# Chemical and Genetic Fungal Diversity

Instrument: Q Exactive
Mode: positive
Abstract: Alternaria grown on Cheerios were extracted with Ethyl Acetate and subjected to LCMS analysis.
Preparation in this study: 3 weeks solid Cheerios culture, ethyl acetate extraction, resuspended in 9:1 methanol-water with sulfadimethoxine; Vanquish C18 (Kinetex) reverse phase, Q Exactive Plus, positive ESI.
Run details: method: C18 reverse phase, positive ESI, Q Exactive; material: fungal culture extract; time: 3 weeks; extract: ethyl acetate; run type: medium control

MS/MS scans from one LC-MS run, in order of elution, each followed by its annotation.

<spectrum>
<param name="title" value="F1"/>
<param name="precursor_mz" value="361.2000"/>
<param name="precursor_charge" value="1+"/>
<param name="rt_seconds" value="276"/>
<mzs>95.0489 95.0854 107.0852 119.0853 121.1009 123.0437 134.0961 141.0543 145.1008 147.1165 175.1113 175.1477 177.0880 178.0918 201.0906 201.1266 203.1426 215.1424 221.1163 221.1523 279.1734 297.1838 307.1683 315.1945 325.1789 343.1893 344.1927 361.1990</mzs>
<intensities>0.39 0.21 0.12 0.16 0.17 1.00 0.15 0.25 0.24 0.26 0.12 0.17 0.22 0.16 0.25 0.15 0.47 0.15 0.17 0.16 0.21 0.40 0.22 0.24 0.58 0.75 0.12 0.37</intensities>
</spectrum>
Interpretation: Ion formula C21H29O5+; adduct and structure open. Likely class: Prenol lipids.
Fragment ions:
- 95.0489 = C6H7O+
- 95.0854 = C7H11+
- 107.0852 = C8H11+
- 119.0853 = C9H11+
- 121.1009 = C9H13+
- 123.0437 = C7H7O2+
- 141.0543 = C7H9O3+
- 145.1008 = C11H13+
- 147.1165 = C11H15+
- 175.1113 = C12H15O+
- 175.1477 = C13H19+
- 201.0906 = C13H13O2+
- 201.1266 = C14H17O+
- 203.1426 = C14H19O+
- 215.1424 = C15H19O+
- 221.1163 = C13H17O3+
- 221.1523 = C14H21O2+
- 279.1734 = C20H23O+ (loss of CH6O4)
- 297.1838 = C20H25O2+ (loss of CH2O2 + H2O)
- 307.1683 = C21H23O2+ (loss of 3 H2O)
- 315.1945 = C20H27O3+ (loss of CH2O2)
- 325.1789 = C21H25O3+ (loss of 2 H2O)
- 343.1893 = C21H27O4+ (loss of H2O)
- 361.1990 = C21H29O5+ precursor

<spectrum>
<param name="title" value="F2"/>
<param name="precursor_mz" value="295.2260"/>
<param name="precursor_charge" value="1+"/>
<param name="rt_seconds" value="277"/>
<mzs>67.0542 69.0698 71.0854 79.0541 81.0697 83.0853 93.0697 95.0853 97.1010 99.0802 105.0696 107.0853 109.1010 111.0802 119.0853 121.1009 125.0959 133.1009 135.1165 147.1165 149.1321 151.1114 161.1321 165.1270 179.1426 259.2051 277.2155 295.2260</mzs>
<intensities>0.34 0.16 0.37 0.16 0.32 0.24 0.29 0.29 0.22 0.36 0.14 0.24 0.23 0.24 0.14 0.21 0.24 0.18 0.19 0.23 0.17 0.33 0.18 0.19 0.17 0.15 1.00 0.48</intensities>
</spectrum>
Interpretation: Ion formula C18H31O3+; adduct and structure open. Likely class: Fatty Acyls.
Fragment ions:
- 67.0542 = C5H7+
- 69.0698 = C5H9+
- 71.0854 = C5H11+
- 79.0541 = C6H7+
- 81.0697 = C6H9+
- 83.0853 = C6H11+
- 93.0697 = C7H9+
- 95.0853 = C7H11+
- 97.1010 = C7H13+
- 99.0802 = C6H11O+
- 105.0696 = C8H9+
- 107.0853 = C8H11+
- 109.1010 = C8H13+
- 111.0802 = C7H11O+
- 119.0853 = C9H11+
- 121.1009 = C9H13+
- 125.0959 = C8H13O+
- 133.1009 = C10H13+
- 135.1165 = C10H15+
- 147.1165 = C11H15+
- 149.1321 = C11H17+
- 151.1114 = C10H15O+
- 161.1321 = C12H17+
- 165.1270 = C11H17O+
- 179.1426 = C12H19O+
- 259.2051 = C18H27O+ (loss of 2 H2O)
- 277.2155 = C18H29O2+ (loss of H2O)
- 295.2260 = C18H31O3+ precursor

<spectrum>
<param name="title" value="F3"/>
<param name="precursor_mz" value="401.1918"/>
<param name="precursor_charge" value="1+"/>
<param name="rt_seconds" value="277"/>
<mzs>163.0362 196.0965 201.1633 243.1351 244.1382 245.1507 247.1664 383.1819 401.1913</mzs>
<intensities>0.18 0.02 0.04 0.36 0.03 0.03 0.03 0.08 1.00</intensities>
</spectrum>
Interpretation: C21H30NaO6+; most likely C21H30O6 as [M+Na]+. No structure assigned.
Fragment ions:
- 163.0362 = C7H8NaO3+
- 201.1633 = C15H21+
- 243.1351 = C14H20NaO2+
- 245.1507 = C14H22NaO2+
- 247.1664 = C14H24NaO2+
- 383.1819 = C21H28NaO5+ (loss of H2O)
- 401.1913 = C21H30NaO6+ precursor

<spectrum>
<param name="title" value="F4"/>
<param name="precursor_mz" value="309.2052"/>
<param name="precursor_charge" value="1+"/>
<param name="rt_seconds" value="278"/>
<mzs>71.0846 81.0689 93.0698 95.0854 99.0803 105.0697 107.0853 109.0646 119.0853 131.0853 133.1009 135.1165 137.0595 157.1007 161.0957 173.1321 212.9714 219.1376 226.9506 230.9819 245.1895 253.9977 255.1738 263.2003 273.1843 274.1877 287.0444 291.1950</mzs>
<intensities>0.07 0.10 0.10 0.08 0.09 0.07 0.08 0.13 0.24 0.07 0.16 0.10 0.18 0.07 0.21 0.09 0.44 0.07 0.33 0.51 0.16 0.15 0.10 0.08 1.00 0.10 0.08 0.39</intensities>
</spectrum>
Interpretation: Ion formula C18H29O4+; adduct and structure open.
Fragment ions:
- 71.0846 = C5H11+
- 81.0689 = C6H9+
- 93.0698 = C7H9+
- 95.0854 = C7H11+
- 99.0803 = C6H11O+
- 105.0697 = C8H9+
- 107.0853 = C8H11+
- 109.0646 = C7H9O+
- 119.0853 = C9H11+
- 131.0853 = C10H11+
- 133.1009 = C10H13+
- 135.1165 = C10H15+
- 137.0595 = C8H9O2+
- 157.1007 = C12H13+
- 161.0957 = C11H13O+
- 173.1321 = C13H17+
- 219.1376 = C14H19O2+ (loss of C4H10O2)
- 245.1895 = C17H25O+ (loss of CH2O2 + H2O)
- 255.1738 = C18H23O+ (loss of 3 H2O)
- 263.2003 = C17H27O2+ (loss of CH2O2)
- 273.1843 = C18H25O2+ (loss of 2 H2O)
- 291.1950 = C18H27O3+ (loss of H2O)

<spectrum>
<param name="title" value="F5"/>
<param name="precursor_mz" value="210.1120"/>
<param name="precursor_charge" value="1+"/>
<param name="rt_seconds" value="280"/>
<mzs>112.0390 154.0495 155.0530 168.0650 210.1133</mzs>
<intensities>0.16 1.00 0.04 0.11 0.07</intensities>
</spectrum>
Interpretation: C11H16NO3+; most likely C11H15NO3 as [M+H]+. No structure assigned.
Fragment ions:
- 112.0390 = C5H6NO2+ (loss of C6H10O)
- 154.0495 = C7H8NO3+ (loss of C4H8)
- 168.0650 = C8H10NO3+ (loss of C3H6)
- 210.1133 = C11H16NO3+ precursor

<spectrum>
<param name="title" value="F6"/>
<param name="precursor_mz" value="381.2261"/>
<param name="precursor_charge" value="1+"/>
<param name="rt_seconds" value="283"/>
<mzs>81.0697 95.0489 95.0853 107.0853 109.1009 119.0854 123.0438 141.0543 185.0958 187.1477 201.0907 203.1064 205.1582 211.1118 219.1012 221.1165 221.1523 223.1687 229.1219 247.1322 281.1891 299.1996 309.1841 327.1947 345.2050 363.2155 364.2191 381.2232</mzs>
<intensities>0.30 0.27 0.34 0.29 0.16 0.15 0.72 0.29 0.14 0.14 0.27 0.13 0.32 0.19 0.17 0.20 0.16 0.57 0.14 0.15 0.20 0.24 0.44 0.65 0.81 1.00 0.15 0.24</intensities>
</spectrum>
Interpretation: Ion formula C21H33O6+; adduct and structure open.
Fragment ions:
- 81.0697 = C6H9+
- 95.0489 = C6H7O+
- 95.0853 = C7H11+
- 107.0853 = C8H11+
- 109.1009 = C8H13+
- 119.0854 = C9H11+
- 123.0438 = C7H7O2+
- 141.0543 = C7H9O3+
- 185.0958 = C13H13O+
- 187.1477 = C14H19+
- 201.0907 = C13H13O2+
- 203.1064 = C13H15O2+
- 205.1582 = C14H21O+
- 219.1012 = C13H15O3+
- 221.1165 = C13H17O3+
- 221.1523 = C14H21O2+
- 223.1687 = C14H23O2+
- 247.1322 = C15H19O3+
- 281.1891 = C20H25O+
- 299.1996 = C20H27O2+ (loss of CH6O4)
- 309.1841 = C21H25O2+ (loss of H8O4)
- 327.1947 = C21H27O3+ (loss of 3 H2O)
- 345.2050 = C21H29O4+ (loss of 2 H2O)
- 363.2155 = C21H31O5+ (loss of H2O)
- 381.2232 = C21H33O6+ precursor

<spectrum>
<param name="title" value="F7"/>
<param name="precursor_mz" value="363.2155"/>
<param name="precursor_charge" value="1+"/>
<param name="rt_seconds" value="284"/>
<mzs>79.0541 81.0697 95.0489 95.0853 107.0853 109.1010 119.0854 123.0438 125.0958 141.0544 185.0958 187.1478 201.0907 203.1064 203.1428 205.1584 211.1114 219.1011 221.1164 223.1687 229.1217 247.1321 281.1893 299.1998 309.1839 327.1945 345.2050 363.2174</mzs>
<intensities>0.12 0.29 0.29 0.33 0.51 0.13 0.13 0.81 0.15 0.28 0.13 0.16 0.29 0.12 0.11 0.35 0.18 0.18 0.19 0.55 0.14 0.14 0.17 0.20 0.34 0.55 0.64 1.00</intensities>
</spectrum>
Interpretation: Ion formula C21H31O5+; adduct and structure open. Likely class: Prenol lipids.
Fragment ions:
- 79.0541 = C6H7+
- 81.0697 = C6H9+
- 95.0489 = C6H7O+
- 95.0853 = C7H11+
- 107.0853 = C8H11+
- 109.1010 = C8H13+
- 119.0854 = C9H11+
- 123.0438 = C7H7O2+
- 125.0958 = C8H13O+
- 141.0544 = C7H9O3+
- 185.0958 = C13H13O+
- 187.1478 = C14H19+
- 201.0907 = C13H13O2+
- 203.1064 = C13H15O2+
- 203.1428 = C14H19O+
- 205.1584 = C14H21O+
- 219.1011 = C13H15O3+
- 221.1164 = C13H17O3+
- 223.1687 = C14H23O2+
- 229.1217 = C15H17O2+
- 247.1321 = C15H19O3+
- 281.1893 = C20H25O+ (loss of CH6O4)
- 299.1998 = C20H27O2+ (loss of CH2O2 + H2O)
- 309.1839 = C21H25O2+ (loss of 3 H2O)
- 327.1945 = C21H27O3+ (loss of 2 H2O)
- 345.2050 = C21H29O4+ (loss of H2O)
- 363.2174 = C21H31O5+ precursor

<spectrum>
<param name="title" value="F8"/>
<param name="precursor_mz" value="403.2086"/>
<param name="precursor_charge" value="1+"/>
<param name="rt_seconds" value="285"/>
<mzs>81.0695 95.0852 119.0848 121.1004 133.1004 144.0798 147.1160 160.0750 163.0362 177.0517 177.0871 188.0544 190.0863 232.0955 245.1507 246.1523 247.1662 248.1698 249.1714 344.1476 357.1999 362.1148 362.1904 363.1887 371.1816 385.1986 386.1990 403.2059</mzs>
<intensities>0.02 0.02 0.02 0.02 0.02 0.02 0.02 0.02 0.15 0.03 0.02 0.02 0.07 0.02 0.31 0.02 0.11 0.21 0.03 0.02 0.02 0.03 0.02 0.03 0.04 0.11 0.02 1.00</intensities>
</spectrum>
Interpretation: C21H32NaO6+; most likely C21H32O6 as [M+Na]+. No structure assigned.
Fragment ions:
- 81.0695 = C6H9+
- 95.0852 = C7H11+
- 119.0848 = C9H11+
- 121.1004 = C9H13+
- 133.1004 = C10H13+
- 147.1160 = C11H15+
- 163.0362 = C7H8NaO3+
- 177.0517 = C8H10NaO3+
- 245.1507 = C14H22NaO2+
- 247.1662 = C14H24NaO2+
- 371.1816 = C20H28NaO5+ (loss of CH4O)
- 385.1986 = C21H30NaO5+ (loss of H2O)
- 403.2059 = C21H32NaO6+ precursor

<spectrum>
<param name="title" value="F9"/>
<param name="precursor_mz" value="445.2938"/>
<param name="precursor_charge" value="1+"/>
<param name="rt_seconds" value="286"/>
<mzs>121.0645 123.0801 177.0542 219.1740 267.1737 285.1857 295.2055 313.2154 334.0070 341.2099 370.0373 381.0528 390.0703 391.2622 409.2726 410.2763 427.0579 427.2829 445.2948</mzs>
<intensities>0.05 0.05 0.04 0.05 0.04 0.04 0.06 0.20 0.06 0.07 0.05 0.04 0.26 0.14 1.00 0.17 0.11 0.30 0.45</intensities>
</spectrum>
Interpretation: Ion formula C27H41O5+; adduct and structure open.
Fragment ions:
- 121.0645 = C8H9O+
- 123.0801 = C8H11O+
- 177.0542 = C10H9O3+
- 219.1740 = C15H23O+
- 267.1737 = C19H23O+
- 295.2055 = C21H27O+
- 313.2154 = C21H29O2+
- 341.2099 = C22H29O3+
- 391.2622 = C27H35O2+ (loss of 3 H2O)
- 409.2726 = C27H37O3+ (loss of 2 H2O)
- 427.2829 = C27H39O4+ (loss of H2O)
- 445.2948 = C27H41O5+ precursor

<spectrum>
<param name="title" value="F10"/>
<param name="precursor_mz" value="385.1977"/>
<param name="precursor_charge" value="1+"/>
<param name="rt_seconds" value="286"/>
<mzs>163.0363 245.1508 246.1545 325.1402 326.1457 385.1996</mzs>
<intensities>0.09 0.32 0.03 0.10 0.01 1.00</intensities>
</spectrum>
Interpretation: C21H30NaO5+; most likely C21H30O5 as [M+Na]+. No structure assigned.
Fragment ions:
- 163.0363 = C7H8NaO3+
- 245.1508 = C14H22NaO2+
- 325.1402 = C18H22NaO4+ (loss of C3H8O)
- 385.1996 = C21H30NaO5+ precursor

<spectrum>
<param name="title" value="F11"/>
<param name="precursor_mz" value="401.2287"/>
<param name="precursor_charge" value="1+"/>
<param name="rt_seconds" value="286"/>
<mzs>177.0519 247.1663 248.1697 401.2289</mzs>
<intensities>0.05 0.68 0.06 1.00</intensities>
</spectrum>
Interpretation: C22H34NaO5+; most likely C22H34O5 as [M+Na]+. No structure assigned. Likely class: Prenol lipids.
Fragment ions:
- 177.0519 = C8H10NaO3+
- 247.1663 = C14H24NaO2+
- 401.2289 = C22H34NaO5+ precursor
Chance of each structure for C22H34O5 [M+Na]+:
- 9% Tricycloalternarene 7b, COC1CCC2=C(CC3C(C(C)CCC(O)C(C)(C)O)=CCC3(C)O2)C1=O
- 7% Tricycloalternarene 7a, COC1CCC(=O)C2=C1OC1(C)CC=C(C(C)CCC(O)C(C)(C)O)C1C2
- 84% something else

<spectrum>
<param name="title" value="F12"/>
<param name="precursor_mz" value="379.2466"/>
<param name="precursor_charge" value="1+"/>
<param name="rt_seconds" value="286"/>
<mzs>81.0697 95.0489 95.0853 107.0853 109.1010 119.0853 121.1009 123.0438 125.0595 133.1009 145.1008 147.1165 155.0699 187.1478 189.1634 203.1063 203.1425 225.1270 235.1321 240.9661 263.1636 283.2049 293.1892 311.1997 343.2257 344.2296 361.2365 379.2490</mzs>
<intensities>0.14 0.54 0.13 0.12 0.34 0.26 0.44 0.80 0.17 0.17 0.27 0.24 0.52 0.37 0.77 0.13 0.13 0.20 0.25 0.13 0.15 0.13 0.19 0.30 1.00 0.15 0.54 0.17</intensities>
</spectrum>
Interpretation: Ion formula C22H35O5+; adduct and structure open. Likely class: Prenol lipids.
Fragment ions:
- 81.0697 = C6H9+
- 95.0489 = C6H7O+
- 95.0853 = C7H11+
- 107.0853 = C8H11+
- 109.1010 = C8H13+
- 119.0853 = C9H11+
- 121.1009 = C9H13+
- 123.0438 = C7H7O2+
- 125.0595 = C7H9O2+
- 133.1009 = C10H13+
- 145.1008 = C11H13+
- 147.1165 = C11H15+
- 155.0699 = C8H11O3+
- 187.1478 = C14H19+
- 189.1634 = C14H21+
- 203.1063 = C13H15O2+
- 203.1425 = C14H19O+
- 235.1321 = C14H19O3+
- 263.1636 = C16H23O3+
- 283.2049 = C20H27O+ (loss of C2H8O4)
- 293.1892 = C21H25O+ (loss of CH10O4)
- 311.1997 = C21H27O2+ (loss of CH8O3)
- 343.2257 = C22H31O3+ (loss of 2 H2O)
- 361.2365 = C22H33O4+ (loss of H2O)
- 379.2490 = C22H35O5+ precursor

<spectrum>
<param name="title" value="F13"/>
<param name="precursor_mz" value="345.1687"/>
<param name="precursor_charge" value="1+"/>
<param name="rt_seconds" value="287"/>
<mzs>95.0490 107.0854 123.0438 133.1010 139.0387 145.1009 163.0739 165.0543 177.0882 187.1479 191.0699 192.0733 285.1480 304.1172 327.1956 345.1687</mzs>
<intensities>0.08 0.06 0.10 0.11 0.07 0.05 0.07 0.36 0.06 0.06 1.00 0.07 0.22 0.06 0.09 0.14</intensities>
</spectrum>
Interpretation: Ion formula C20H25O5+; adduct and structure open.
Fragment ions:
- 95.0490 = C6H7O+
- 107.0854 = C8H11+
- 123.0438 = C7H7O2+
- 133.1010 = C10H13+
- 139.0387 = C7H7O3+
- 145.1009 = C11H13+
- 165.0543 = C9H9O3+
- 187.1479 = C14H19+
- 191.0699 = C11H11O3+
- 285.1480 = C18H21O3+ (loss of C2H4O2)
- 345.1687 = C20H25O5+ precursor

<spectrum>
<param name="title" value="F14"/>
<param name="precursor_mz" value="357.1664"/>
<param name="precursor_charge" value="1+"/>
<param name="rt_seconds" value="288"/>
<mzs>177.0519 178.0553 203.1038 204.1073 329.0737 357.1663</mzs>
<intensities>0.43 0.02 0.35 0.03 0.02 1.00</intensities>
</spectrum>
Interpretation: C19H26NaO5+; most likely C19H26O5 as [M+Na]+. No structure assigned.
Fragment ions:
- 177.0519 = C8H10NaO3+
- 203.1038 = C11H16NaO2+
- 357.1663 = C19H26NaO5+ precursor

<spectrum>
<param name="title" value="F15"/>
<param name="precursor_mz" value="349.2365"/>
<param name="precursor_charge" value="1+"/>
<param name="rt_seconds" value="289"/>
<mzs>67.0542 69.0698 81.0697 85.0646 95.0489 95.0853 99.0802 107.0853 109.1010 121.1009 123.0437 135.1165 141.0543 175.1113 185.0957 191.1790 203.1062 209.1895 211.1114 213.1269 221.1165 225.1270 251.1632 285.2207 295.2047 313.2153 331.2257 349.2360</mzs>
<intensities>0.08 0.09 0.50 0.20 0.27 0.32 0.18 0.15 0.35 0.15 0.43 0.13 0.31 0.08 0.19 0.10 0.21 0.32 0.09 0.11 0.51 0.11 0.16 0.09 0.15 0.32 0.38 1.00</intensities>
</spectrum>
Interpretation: Ion formula C21H33O4+; adduct and structure open. Likely class: Prenol lipids.
Fragment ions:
- 67.0542 = C5H7+
- 69.0698 = C5H9+
- 81.0697 = C6H9+
- 85.0646 = C5H9O+
- 95.0489 = C6H7O+
- 95.0853 = C7H11+
- 99.0802 = C6H11O+
- 107.0853 = C8H11+
- 109.1010 = C8H13+
- 121.1009 = C9H13+
- 123.0437 = C7H7O2+
- 135.1165 = C10H15+
- 141.0543 = C7H9O3+
- 175.1113 = C12H15O+
- 185.0957 = C13H13O+
- 191.1790 = C14H23+
- 203.1062 = C13H15O2+
- 209.1895 = C14H25O+
- 221.1165 = C13H17O3+
- 251.1632 = C15H23O3+ (loss of C6H10O)
- 285.2207 = C20H29O+ (loss of CH2O2 + H2O)
- 295.2047 = C21H27O+ (loss of 3 H2O)
- 313.2153 = C21H29O2+ (loss of 2 H2O)
- 331.2257 = C21H31O3+ (loss of H2O)
- 349.2360 = C21H33O4+ precursor

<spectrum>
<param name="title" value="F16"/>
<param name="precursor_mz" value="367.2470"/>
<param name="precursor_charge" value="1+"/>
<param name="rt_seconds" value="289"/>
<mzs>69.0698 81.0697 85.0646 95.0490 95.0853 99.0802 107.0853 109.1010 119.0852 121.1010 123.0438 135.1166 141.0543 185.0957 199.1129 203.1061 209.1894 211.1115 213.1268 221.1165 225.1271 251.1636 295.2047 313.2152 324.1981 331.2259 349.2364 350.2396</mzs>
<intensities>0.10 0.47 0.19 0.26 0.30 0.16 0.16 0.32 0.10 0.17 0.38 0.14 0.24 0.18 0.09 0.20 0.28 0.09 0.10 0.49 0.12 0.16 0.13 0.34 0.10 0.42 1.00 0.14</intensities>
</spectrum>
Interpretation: Ion formula C21H35O5+; adduct and structure open. Likely class: Prenol lipids.
Fragment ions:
- 69.0698 = C5H9+
- 81.0697 = C6H9+
- 85.0646 = C5H9O+
- 95.0490 = C6H7O+
- 95.0853 = C7H11+
- 99.0802 = C6H11O+
- 107.0853 = C8H11+
- 109.1010 = C8H13+
- 119.0852 = C9H11+
- 121.1010 = C9H13+
- 123.0438 = C7H7O2+
- 135.1166 = C10H15+
- 141.0543 = C7H9O3+
- 185.0957 = C13H13O+
- 209.1894 = C14H25O+
- 221.1165 = C13H17O3+
- 251.1636 = C15H23O3+
- 295.2047 = C21H27O+ (loss of H8O4)
- 313.2152 = C21H29O2+ (loss of 3 H2O)
- 331.2259 = C21H31O3+ (loss of 2 H2O)
- 349.2364 = C21H33O4+ (loss of H2O)

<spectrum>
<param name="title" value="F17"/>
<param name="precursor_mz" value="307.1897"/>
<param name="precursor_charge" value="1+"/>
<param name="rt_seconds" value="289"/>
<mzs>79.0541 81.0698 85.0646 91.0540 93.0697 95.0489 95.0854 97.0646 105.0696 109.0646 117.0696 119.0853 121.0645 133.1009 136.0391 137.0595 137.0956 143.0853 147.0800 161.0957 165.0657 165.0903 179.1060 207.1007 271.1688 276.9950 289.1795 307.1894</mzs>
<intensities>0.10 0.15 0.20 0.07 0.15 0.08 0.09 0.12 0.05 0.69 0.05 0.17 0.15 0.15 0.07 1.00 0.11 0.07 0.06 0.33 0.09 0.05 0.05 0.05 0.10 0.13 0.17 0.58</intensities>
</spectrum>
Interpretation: Ion formula C18H27O4+; adduct and structure open.
Fragment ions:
- 79.0541 = C6H7+
- 81.0698 = C6H9+
- 85.0646 = C5H9O+
- 91.0540 = C7H7+
- 93.0697 = C7H9+
- 95.0489 = C6H7O+
- 95.0854 = C7H11+
- 97.0646 = C6H9O+
- 105.0696 = C8H9+
- 109.0646 = C7H9O+
- 117.0696 = C9H9+
- 119.0853 = C9H11+
- 121.0645 = C8H9O+
- 133.1009 = C10H13+
- 137.0595 = C8H9O2+
- 137.0956 = C9H13O+
- 143.0853 = C11H11+
- 147.0800 = C10H11O+
- 161.0957 = C11H13O+
- 165.0903 = C10H13O2+
- 179.1060 = C11H15O2+
- 207.1007 = C12H15O3+
- 271.1688 = C18H23O2+ (loss of 2 H2O)
- 289.1795 = C18H25O3+ (loss of H2O)
- 307.1894 = C18H27O4+ precursor

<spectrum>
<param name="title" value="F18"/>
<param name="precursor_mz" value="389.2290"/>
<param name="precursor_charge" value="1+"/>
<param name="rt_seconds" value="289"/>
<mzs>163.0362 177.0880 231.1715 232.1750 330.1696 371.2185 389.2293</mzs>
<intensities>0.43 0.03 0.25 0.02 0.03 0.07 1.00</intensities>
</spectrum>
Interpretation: C21H34NaO5+; most likely C21H34O5 as [M+Na]+. No structure assigned. Likely class: Prenol lipids.
Fragment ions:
- 163.0362 = C7H8NaO3+
- 177.0880 = C9H14NaO2+
- 231.1715 = C14H24NaO+
- 371.2185 = C21H32NaO4+ (loss of H2O)
- 389.2293 = C21H34NaO5+ precursor

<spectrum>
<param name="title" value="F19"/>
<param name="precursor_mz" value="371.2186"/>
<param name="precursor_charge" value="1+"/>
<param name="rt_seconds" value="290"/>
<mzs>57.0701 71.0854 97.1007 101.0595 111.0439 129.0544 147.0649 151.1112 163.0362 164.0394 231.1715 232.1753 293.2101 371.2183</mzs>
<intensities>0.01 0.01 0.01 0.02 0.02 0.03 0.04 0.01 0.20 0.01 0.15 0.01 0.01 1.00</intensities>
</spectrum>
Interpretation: C21H32NaO4+; most likely C21H32O4 as [M+Na]+. No structure assigned.
Fragment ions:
- 57.0701 = C4H9+
- 71.0854 = C5H11+
- 97.1007 = C7H13+
- 101.0595 = C5H9O2+
- 111.0439 = C6H7O2+
- 129.0544 = C6H9O3+
- 147.0649 = C6H11O4+
- 151.1112 = C10H15O+
- 163.0362 = C7H8NaO3+
- 231.1715 = C14H24NaO+
- 293.2101 = C18H29O3+ (loss of C3H3NaO)
- 371.2183 = C21H32NaO4+ precursor

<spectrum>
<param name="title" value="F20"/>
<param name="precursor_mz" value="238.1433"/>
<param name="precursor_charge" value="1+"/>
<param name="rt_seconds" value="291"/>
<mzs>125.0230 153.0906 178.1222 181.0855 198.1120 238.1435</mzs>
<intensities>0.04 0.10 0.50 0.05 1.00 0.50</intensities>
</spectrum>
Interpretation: Ion formula C13H20NO3+; adduct and structure open.
Fragment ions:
- 125.0230 = C6H5O3+
- 153.0906 = C9H13O2+ (loss of C4H7NO)
- 178.1222 = C11H16NO+ (loss of C2H4O2)
- 181.0855 = C10H13O3+ (loss of C3H7N)
- 198.1120 = C10H16NO3+ (loss of C3H4)
- 238.1435 = C13H20NO3+ precursor

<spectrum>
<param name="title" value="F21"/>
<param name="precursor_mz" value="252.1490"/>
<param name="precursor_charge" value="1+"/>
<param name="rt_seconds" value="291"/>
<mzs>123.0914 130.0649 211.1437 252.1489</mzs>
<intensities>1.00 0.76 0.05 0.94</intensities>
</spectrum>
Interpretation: C16H18N3+; most likely C16H17N3 as [M+H]+. No structure assigned. Likely class: Indoles and derivatives.
Fragment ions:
- 123.0914 = C7H11N2+
- 130.0649 = C9H8N+
- 252.1489 = C16H18N3+ precursor

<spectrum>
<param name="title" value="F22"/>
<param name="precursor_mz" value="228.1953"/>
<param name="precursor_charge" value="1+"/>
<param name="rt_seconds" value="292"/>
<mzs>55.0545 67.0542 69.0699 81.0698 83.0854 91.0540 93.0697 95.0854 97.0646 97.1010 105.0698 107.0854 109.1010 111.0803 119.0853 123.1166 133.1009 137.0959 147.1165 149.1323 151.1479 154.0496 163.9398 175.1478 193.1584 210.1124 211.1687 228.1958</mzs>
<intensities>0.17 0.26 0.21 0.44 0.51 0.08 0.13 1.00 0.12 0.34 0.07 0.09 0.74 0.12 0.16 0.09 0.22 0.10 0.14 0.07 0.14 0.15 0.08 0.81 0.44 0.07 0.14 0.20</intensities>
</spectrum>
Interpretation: Ion formula C13H26NO2+; adduct and structure open. Likely class: Fatty Acyls.
Fragment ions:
- 55.0545 = C4H7+
- 67.0542 = C5H7+
- 69.0699 = C5H9+
- 81.0698 = C6H9+
- 83.0854 = C6H11+
- 91.0540 = C7H7+
- 93.0697 = C7H9+
- 95.0854 = C7H11+
- 97.0646 = C6H9O+
- 97.1010 = C7H13+
- 105.0698 = C8H9+
- 107.0854 = C8H11+
- 109.1010 = C8H13+
- 111.0803 = C7H11O+
- 119.0853 = C9H11+
- 123.1166 = C9H15+
- 133.1009 = C10H13+ (loss of C3H13NO2)
- 147.1165 = C11H15+ (loss of C2H11NO2)
- 149.1323 = C11H17+ (loss of C2H9NO2)
- 151.1479 = C11H19+ (loss of C2H7NO2)
- 175.1478 = C13H19+ (loss of 2 H2O + NH3)
- 193.1584 = C13H21O+ (loss of H2O + NH3)
- 211.1687 = C13H23O2+ (loss of NH3)
- 228.1958 = C13H26NO2+ precursor
